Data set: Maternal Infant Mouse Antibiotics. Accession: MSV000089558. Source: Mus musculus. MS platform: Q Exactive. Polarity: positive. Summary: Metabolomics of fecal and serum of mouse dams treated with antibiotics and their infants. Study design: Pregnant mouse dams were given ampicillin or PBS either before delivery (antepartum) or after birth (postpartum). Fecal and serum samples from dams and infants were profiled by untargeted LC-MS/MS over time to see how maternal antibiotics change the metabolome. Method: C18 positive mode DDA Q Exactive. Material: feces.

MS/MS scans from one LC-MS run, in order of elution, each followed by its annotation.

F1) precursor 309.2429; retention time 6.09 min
dominant, above 50% of base peak	95.086 [C7H11+] / 81.070 [C6H9+] / 109.101 [C8H13+] / 121.101
major, 15-50%	93.070 [C7H9+] / 277.217 [C18H29O2+ (CH4O lost)] / 67.055 [C5H7+] / 135.117 [C10H15+ (C9H18O3 lost)] / 107.086 [C8H11+] / 187.148 / 133.101 [C10H13+ (C9H20O3 lost)] / 90.977 / 119.086 [C9H11+ (C10H22O3 lost)] / 149.133 [C11H17+ (C8H16O3 lost)] / 123.117 [C9H15+ (C10H18O3 lost)] / 131.086 [C10H11+ (C9H22O3 lost)] / 147.117 [C11H15+ (C8H18O3 lost)] / 159.117 [C12H15+ (C7H18O3 lost)] / 69.070 [C5H9+] / 83.086 [C6H11+] / 105.070 [C8H9+] / 137.096 [C9H13O+ (C10H20O2 lost)] / 173.133 / 259.206 / 79.055 [C6H7+] / 97.101 [C7H13+] / 71.050 [C4H7O+]
minor, 4-15%	97.065 [C6H9O+] / 55.055 [C4H7+] / 85.065 [C5H9O+] / 123.081 [C8H11O+ (C11H22O2 lost)] / 71.086 [C5H11+] / 139.112 [C9H15O+ (C10H18O2 lost)] / 163.148 [C12H19+ (C7H14O3 lost)] / 57.034 / 151.112 [C10H15O+ (C9H18O2 lost)]
-> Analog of FA 18:3 methyl ester; mass difference +15.9949, +O. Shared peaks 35, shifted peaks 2. Formula C19H32O3, [M+H]+. Likely change: an extra oxygen (hydroxylated or oxidized form). Treat the relationship as a lead only.

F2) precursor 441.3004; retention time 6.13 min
dominant, above 50% of base peak	167.070 [C9H11O3+] / 81.070 [C6H9+] / 109.101 [C8H13+] / 93.070 [C7H9+] / 207.102 [C12H15O3+] / 95.086 [C7H11+] / 107.086 [C8H11+] / 89.060
major, 15-50%	135.117 [C10H15+] / 69.070 [C5H9+] / 121.101 / 149.133 [C11H17+] / 151.076 [C9H11O2+] / 147.117 [C11H15+] / 133.086 / 119.086 [C9H11+] / 240.152 / 123.117 [C9H15+] / 67.055 [C5H7+] / 205.086 [C12H13O3+] / 133.101 [C10H13+] / 105.070 [C8H9+] / 165.091 [C10H13O2+] / 134.090 / 241.154 / 191.107 [C12H15O2+] / 90.063 / 159.117 [C12H15+]
minor, 4-15%	191.070 [C11H11O3+] / 83.086 [C6H11+] / 161.133 [C12H17+] / 239.149 / 245.118 [C15H17O3+ (C13H24O lost)] / 145.102 [C11H13+] / 79.054 [C6H7+] / 110.105
-> Ion formula C28H41O4+; adduct and structure open. Class: Prenol lipids.

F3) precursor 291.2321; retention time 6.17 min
dominant, above 50% of base peak	135.117 [C10H15+ (C9H16O2 lost)] / 93.070 [C7H9+ (C12H22O2 lost)] / 121.101 / 291.232 [C19H31O2+ precursor] / 107.086 [C8H11+ (C11H20O2 lost)] / 149.133 [C11H17+ (C8H14O2 lost)] / 81.070 [C6H9+] / 79.055 [C6H7+] / 95.086 [C7H11+ (C12H20O2 lost)]
major, 15-50%	67.055 [C5H7+] / 133.101 [C10H13+ (C9H18O2 lost)] / 163.148 [C12H19+ (C7H12O2 lost)] / 109.101 [C8H13+ (C11H18O2 lost)] / 119.086 [C9H11+ (C10H20O2 lost)] / 69.070 [C5H9+] / 147.117 [C11H15+ (C8H16O2 lost)] / 83.086 [C6H11+] / 105.070 [C8H9+ (C11H22O2 lost)] / 161.133 [C12H17+ (C7H14O2 lost)]
minor, 4-15%	55.055 [C4H7+] / 131.086 [C10H11+ (C9H20O2 lost)] / 259.206 [C18H27O+ (CH4O lost)] / 136.120 / 91.054 [C7H7+] / 145.101 [C11H13+ (C8H18O2 lost)] / 97.101 [C7H13+ (C12H18O2 lost)] / 175.148 [C13H19+ (C6H12O2 lost)] / 123.117 [C9H15+ (C10H16O2 lost)] / 108.089 / 173.133 [C13H17+ (C6H14O2 lost)] / 171.117 / 177.128 [C12H17O+ (C7H14O lost)] / 159.117 [C12H15+ (C7H16O2 lost)] / 150.136 / 163.112 [C11H15O+ (C8H16O lost)] / 122.105
-> Ion formula C19H31O2+; adduct and structure open. Class: Fatty Acyls.

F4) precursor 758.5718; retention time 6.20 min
dominant, above 50% of base peak	184.074 [C5H15NO4P+]
major, 15-50%	89.060 / 59.050 [C3H7O+]
minor, 4-15%	86.097 [C5H12N+] / 133.086 / 103.076 [C5H11O2+] / 87.044 [C4H7O2+] / 125.000 [C2H6O4P+] / 73.029 [C3H5O2+]
trace, below 4%	101.060 / 185.077 / 147.102 / 177.113 / 60.081 / 306.279
-> phosphatidylcholine; PC 34:2; C42H80NO8P; [M+H]+. Only the total of carbons and double bonds is known.

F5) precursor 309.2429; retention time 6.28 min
dominant, above 50% of base peak	277.217 [C18H29O2+ (CH4O lost)]
major, 15-50%	151.112 [C10H15O+ (C9H18O2 lost)] / 93.070 [C7H9+] / 107.086 [C8H11+] / 81.070 [C6H9+] / 95.049 [C6H7O+] / 125.096 [C8H13O+ (C11H20O2 lost)] / 161.133 [C12H17+ (C7H16O3 lost)] / 69.070 [C5H9+] / 67.055 [C5H7+] / 278.220 / 79.054 [C6H7+] / 147.117 [C11H15+ (C8H18O3 lost)] / 95.086 [C7H11+] / 133.101 [C10H13+ (C9H20O3 lost)] / 105.070 [C8H9+]
minor, 4-15%	149.133 [C11H17+ (C8H16O3 lost)] / 203.128 / 135.117 [C10H15+ (C9H18O3 lost)] / 121.101 / 97.101 [C7H13+] / 109.101 [C8H13+] / 81.034 [C5H5O+] / 241.195 [C18H25+ (CH8O3 lost)] / 83.086 [C6H11+] / 91.054 [C7H7+] / 259.206 [C18H27O+ (CH6O2 lost)] / 119.086 [C9H11+ (C10H22O3 lost)] / 163.148 [C12H19+ (C7H14O3 lost)] / 135.081 [C9H11O+ (C10H22O2 lost)] / 55.055 [C4H7+] / 83.049 [C5H7O+] / 153.091 [C9H13O2+ (C10H20O lost)] / 171.117 / 231.211 [C17H27+ (C2H6O3 lost)] / 123.117 [C9H15+ (C10H18O3 lost)]
-> Ion formula C19H33O3+; adduct and structure open. Class: Fatty Acyls.

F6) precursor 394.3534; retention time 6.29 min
dominant, above 50% of base peak	195.123 [C8H19O5+ (C13H29N lost)] / 89.060 / 133.086
minor, 4-15%	177.113 / 57.070 [C4H9+] / 107.071 [C4H11O3+] / 151.097 [C6H15O4+] / 196.126 / 71.086 [C5H11+] / 145.101 [C11H13+] / 81.070 [C6H9+] / 95.086 [C7H11+] / 85.101 [C6H13+] / 128.071 / 159.117 [C12H15+] / 109.101 [C8H13+] / 149.023 / 90.063 / 93.070 [C7H9+]
trace, below 4%	83.086 / 69.070 / 105.070 / 134.089 / 147.117 / 121.101 / 123.117 / 116.071 / 131.086 / 113.096 / 67.055 / 85.065 / 107.085 / 135.117 / 119.086 / 378.302
-> C21H48NO5+; most likely C21H44O5 as [M+NH4]+. No structure assigned. Class: Organooxygen compounds.
Structure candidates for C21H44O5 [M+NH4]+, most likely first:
  2-[2-[2-(2-tridecoxyethoxy)ethoxy]ethoxy]ethanol, CCCCCCCCCCCCCOCCOCCOCCOCCO: 0.13
  2-[2-[2-(2-tridecan-7-yloxyethoxy)ethoxy]ethoxy]ethanol, CCCCCCC(CCCCCC)OCCOCCOCCOCCO: 0.06
  CCCCCCCCCCCC(C)OCCOCCOCCOCCO (in silico): 0.04
  not listed: 0.77

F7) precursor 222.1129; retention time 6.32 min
dominant, above 50% of base peak	222.113 [C12H16NO3+ precursor] / 58.066 [C3H8N+ (C9H8O3 lost)]
major, 15-50%	119.049 [C8H7O+ (C4H9NO2 lost)] / 178.123 [C11H16NO+ (CO2 lost)] / 141.959 / 113.964 / 165.055 [C9H9O3+ (C3H7N lost)] / 93.070 [C7H9+ (C5H7NO3 lost)] / 159.969
minor, 4-15%	135.044 [C8H7O2+ (C4H9NO lost)] / 140.962 / 91.054 [C7H7+ (C5H9NO3 lost)] / 163.039 [C9H7O3+ (C3H9N lost)] / 200.973 / 112.967 / 121.065 [C8H9O+ (C4H7NO2 lost)] / 155.975 / 158.972 / 137.964 / 177.957 / 60.081 [C3H10N+ (C9H6O3 lost)] / 59.073 / 79.054 [C6H7+ (C6H9NO3 lost)] / 120.053 / 139.964 / 179.126
trace, below 4%	87.044 [C4H7O2+ (C8H9NO lost)] / 131.974 / 182.962 / 96.972 / 156.983 / 72.938 / 157.974 / 111.969 / 118.041 / 117.946
-> Ion formula C12H16NO3+; adduct and structure open.

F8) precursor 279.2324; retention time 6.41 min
dominant, above 50% of base peak	279.232 [C18H31O2+ precursor] / 95.086 [C7H11+ (C11H20O2 lost)] / 81.070 [C6H9+ (C12H22O2 lost)]
major, 15-50%	67.055 [C5H7+] / 71.086 [C5H11+] / 147.117 [C11H15+ (C7H16O2 lost)] / 93.070 [C7H9+ (C11H22O2 lost)] / 109.101 [C8H13+ (C10H18O2 lost)] / 69.070 [C5H9+] / 99.081 [C6H11O+ (C12H20O lost)] / 121.101 / 261.222 [C18H29O+ (H2O lost)] / 107.086 [C8H11+ (C10H20O2 lost)] / 79.055 [C6H7+] / 123.117 [C9H15+ (C9H16O2 lost)] / 135.117 [C10H15+ (C8H16O2 lost)] / 165.128 [C11H17O+ (C7H14O lost)] / 97.065 [C6H9O+ (C12H22O lost)] / 149.024
minor, 4-15%	57.070 [C4H9+] / 105.070 [C8H9+ (C10H22O2 lost)] / 139.112 [C9H15O+ (C9H16O lost)] / 83.086 [C6H11+ (C12H20O2 lost)] / 97.101 [C7H13+ (C11H18O2 lost)] / 133.101 [C10H13+ (C8H18O2 lost)] / 119.086 [C9H11+ (C9H20O2 lost)] / 243.211 [C18H27+ (2 H2O lost)] / 137.133 [C10H17+ (C8H14O2 lost)] / 149.133 [C11H17+ (C7H14O2 lost)] / 91.054 [C7H7+ (C11H24O2 lost)] / 131.086 [C10H11+ (C8H20O2 lost)] / 85.101 [C6H13+ (C12H18O2 lost)] / 55.055 [C4H7+] / 173.133 / 113.096 [C7H13O+ (C11H18O lost)] / 145.101 [C11H13+ (C7H18O2 lost)]
-> Ion formula C18H31O2+; adduct and structure open.

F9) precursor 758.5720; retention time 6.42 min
dominant, above 50% of base peak	184.074 [C5H15NO4P+]
minor, 4-15%	89.060 / 86.097 [C5H12N+] / 59.050 [C3H7O+] / 133.086 / 125.000 [C2H6O4P+] / 185.077
trace, below 4%	87.044 / 60.081 / 73.029 / 103.076
-> [M+H]+ of PC 34:2, C42H80NO8P (rule-based lipid annotation).

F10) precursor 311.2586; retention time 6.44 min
dominant, above 50% of base peak	95.086 [C7H11+] / 279.232 [C18H31O2+ (CH4O lost)] / 81.070 [C6H9+] / 109.101 [C8H13+] / 67.055 [C5H7+]
major, 15-50%	71.086 [C5H11+] / 121.101 / 123.117 [C9H15+ (C10H20O3 lost)] / 147.117 [C11H15+ (C8H20O3 lost)] / 69.070 [C5H9+] / 99.081 [C6H11O+] / 261.222 [C18H29O+ (CH6O2 lost)] / 107.086 [C8H11+] / 135.117 [C10H15+ (C9H20O3 lost)] / 97.101 [C7H13+] / 93.070 [C7H9+] / 280.236
minor, 4-15%	83.086 [C6H11+] / 139.112 [C9H15O+ (C10H20O2 lost)] / 243.211 [C18H27+ (CH8O3 lost)] / 57.070 [C4H9+] / 125.096 [C8H13O+ (C11H22O2 lost)] / 169.123 [C10H17O2+ (C9H18O lost)] / 149.133 [C11H17+ (C8H18O3 lost)] / 55.055 [C4H7+] / 165.128 [C11H17O+ (C8H18O2 lost)] / 137.133 [C10H17+ (C9H18O3 lost)] / 79.055 [C6H7+] / 133.101 [C10H13+ (C9H22O3 lost)] / 127.112 [C8H15O+ (C11H20O2 lost)] / 163.148 [C12H19+ (C7H16O3 lost)] / 153.128 [C10H17O+ (C9H18O2 lost)] / 131.086 [C10H11+ (C9H24O3 lost)] / 173.133 / 85.101 [C6H13+] / 113.096 [C7H13O+ (C12H22O2 lost)]
-> Ion formula C19H35O3+; adduct and structure open. Class: Fatty Acyls.

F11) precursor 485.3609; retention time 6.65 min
dominant, above 50% of base peak	485.361 [C29H50NaO4+ precursor]
minor, 4-15%	177.055 [C10H9O3+]
trace, below 4%	145.029 [C9H5O2+] / 313.274 [C19H37O3+ (C10H13NaO lost)] / 89.060 / 107.086 [C8H11+] / 86.097 / 95.086 [C7H11+]
-> C29H50NaO4+; most likely C29H50O4 as [M+Na]+. No structure assigned. Class: Prenol lipids. Another ion of the same compound would help confirm this.

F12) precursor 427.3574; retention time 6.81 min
dominant, above 50% of base peak	165.091 [C10H13O2+]
major, 15-50%	69.070 [C5H9+] / 81.070 [C6H9+] / 287.201 [C19H27O2+ (C10H20 lost)] / 83.086 [C6H11+] / 95.086 [C7H11+]
minor, 4-15%	109.101 [C8H13+] / 167.071 / 57.070 [C4H9+] / 205.122 [C13H17O2+] / 191.107 [C12H15O2+] / 123.117 [C9H15+] / 177.091 [C11H13O2+] / 149.097 [C10H13O+] / 97.101 [C7H13+] / 71.086 [C5H11+] / 166.094 / 149.133 [C11H17+] / 55.055 [C4H7+] / 163.112 [C11H15O+] / 427.358 [C29H47O2+ precursor] / 67.055 [C5H7+] / 137.133 [C10H17+] / 151.076 [C9H11O2+] / 111.117 [C8H15+] / 203.107 [C13H15O2+] / 93.070 [C7H9+] / 85.101 [C6H13+] / 121.101 / 288.204 / 137.096 [C9H13O+] / 135.117 [C10H15+]
trace, below 4%	133.101 / 163.148 / 175.112 / 259.170
-> Tentative composition C29H47O2+.
